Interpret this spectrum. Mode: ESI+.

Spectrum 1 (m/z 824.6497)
824.6509 [10.0][C48H91NO7P+ (precursor)] 184.0735 [100.0] 104.1071 [10.2][C5H14NO+]
Assignment: [M+H]+ of PC O-40:4, C48H90NO7P (rule-based lipid annotation). It comes off at 1189 s.

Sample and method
Species: Orbicella faveolata
Instrument: impact II
Preparation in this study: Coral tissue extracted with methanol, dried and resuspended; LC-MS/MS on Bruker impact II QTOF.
Material: coral tissue extract
Time: Fall
Setting: ECA
Health: healthy (SCTLD absent)
Treatment: amoxicillin and epoxy
Dataset: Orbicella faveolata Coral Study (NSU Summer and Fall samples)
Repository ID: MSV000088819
